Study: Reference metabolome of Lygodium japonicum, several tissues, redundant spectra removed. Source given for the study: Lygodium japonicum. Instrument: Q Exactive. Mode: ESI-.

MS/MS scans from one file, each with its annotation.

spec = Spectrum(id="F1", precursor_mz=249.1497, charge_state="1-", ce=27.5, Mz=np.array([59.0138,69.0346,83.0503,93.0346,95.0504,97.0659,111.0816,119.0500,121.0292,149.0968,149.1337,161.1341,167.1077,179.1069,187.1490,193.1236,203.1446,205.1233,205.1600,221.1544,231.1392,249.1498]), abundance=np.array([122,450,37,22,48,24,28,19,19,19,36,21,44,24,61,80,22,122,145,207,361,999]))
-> The ion is C15H21O3-. Likely class: Fatty Acyls.
Fragment ions: 249.1498 C15H21O3- (precursor); 231.1392 C15H19O2- (loss of H2O); 221.1544 C14H21O2- (loss of CO); 205.1600 C14H21O- (loss of CO2); 205.1233 C13H17O2- (loss of C2H4O); 203.1446 C14H19O- (loss of CH2O2); 193.1236 C12H17O2- (loss of C3H4O); 187.1490 C14H19- (loss of CH2O3); 167.1077 C10H15O2- (loss of C5H6O); 161.1341 C12H17- (loss of C3H4O3); 149.1337 C11H17-; 149.0968 C10H13O-; 121.0292 C7H5O2-; 119.0500 C8H7O-; 111.0816 C7H11O-; 97.0659 C6H9O-; 95.0504 C6H7O-; 93.0346 C6H5O-; 83.0503 C5H7O-; 69.0346 C4H5O-; 59.0138 C2H3O2-

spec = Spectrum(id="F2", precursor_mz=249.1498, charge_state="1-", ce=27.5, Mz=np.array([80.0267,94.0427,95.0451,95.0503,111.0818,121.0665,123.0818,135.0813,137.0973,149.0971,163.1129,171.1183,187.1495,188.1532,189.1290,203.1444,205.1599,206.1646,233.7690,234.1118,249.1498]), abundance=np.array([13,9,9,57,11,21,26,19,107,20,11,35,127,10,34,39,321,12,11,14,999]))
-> The ion is C15H21O3-.
Fragment ions: 249.1498 C15H21O3- (precursor); 205.1599 C14H21O- (loss of CO2); 203.1444 C14H19O- (loss of CH2O2); 189.1290 C13H17O- (loss of C2H4O2); 187.1495 C14H19- (loss of CH2O3); 171.1183 C13H15- (loss of C2H6O3); 149.0971 C10H13O-; 137.0973 C9H13O-; 135.0813 C9H11O-; 123.0818 C8H11O-; 121.0665 C8H9O-; 95.0503 C6H7O-

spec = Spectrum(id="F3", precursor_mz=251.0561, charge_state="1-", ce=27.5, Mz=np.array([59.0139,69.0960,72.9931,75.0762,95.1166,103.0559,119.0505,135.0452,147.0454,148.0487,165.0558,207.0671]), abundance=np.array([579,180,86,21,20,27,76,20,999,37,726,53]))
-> Likely formula C12H12O6 ([M-H]-, ion C12H11O6-).
Fragment ions: 207.0671 C11H11O4- (loss of CO2); 165.0558 C9H9O3- (loss of C3H2O3); 147.0454 C9H7O2-; 119.0505 C8H7O-; 72.9931 C2HO3-; 59.0139 C2H3O2-

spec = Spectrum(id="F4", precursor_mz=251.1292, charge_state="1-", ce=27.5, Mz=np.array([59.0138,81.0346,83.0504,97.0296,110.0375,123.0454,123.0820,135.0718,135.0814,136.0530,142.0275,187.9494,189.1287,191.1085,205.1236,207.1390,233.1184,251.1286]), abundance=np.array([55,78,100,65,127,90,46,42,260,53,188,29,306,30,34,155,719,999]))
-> Likely formula C14H20O4 ([M-H]-, ion C14H19O4-).
Structure candidates for C14H20O4 [M-H]-, most likely first: 8-(2-formyl-5-oxocyclopentyl)oct-6-enoic acid, O=CC1CCC(=O)C1CC=CCCCCC(=O)O 17%; 9-(3-hydroxy-5-oxocyclopenten-1-yl)non-7-enoic acid, O=C(O)CCCCCC=CCC1=CC(O)CC1=O 11%; CC1CCCCC2C(=O)C=CC(O)C2CC(=O)O1 4%; none of these 68%
Fragment ions: 251.1286 C14H19O4- (precursor); 233.1184 C14H17O3- (loss of H2O); 207.1390 C13H19O2- (loss of CO2); 205.1236 C13H17O2- (loss of CH2O2); 191.1085 C12H15O2- (loss of C2H4O2); 189.1287 C13H17O- (loss of CH2O3); 142.0275 C6H6O4-•; 135.0814 C9H11O-; 123.0820 C8H11O-; 123.0454 C7H7O2-; 110.0375 C6H6O2-•; 97.0296 C5H5O2-; 83.0504 C5H7O-; 81.0346 C5H5O-; 59.0138 C2H3O2-

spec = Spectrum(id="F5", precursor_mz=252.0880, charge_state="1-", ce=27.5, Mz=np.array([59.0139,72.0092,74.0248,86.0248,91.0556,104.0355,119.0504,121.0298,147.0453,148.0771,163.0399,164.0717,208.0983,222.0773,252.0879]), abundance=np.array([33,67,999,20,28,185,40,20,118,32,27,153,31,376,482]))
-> Likely formula C12H15NO5 ([M-H]-, ion C12H14NO5-). Likely class: Carboxylic acids and derivatives.
Structure candidates for C12H15NO5 [M-H]-, most likely first: O=C(NC(Cc1ccccc1)C(=O)O)C(O)CO (in silico) 20%; COc1ccc(CC(=O)NC(CO)C(=O)O)cc1 3%; none of these 77%
Fragment ions: 252.0879 C12H14NO5- (precursor); 222.0773 C11H12NO4- (loss of CH2O); 164.0717 C9H10NO2- (loss of C3H4O3); 147.0453 C9H7O2-; 119.0504 C8H7O-; 104.0355 C3H6NO3-; 74.0248 C2H4NO2-; 72.0092 C2H2NO2-
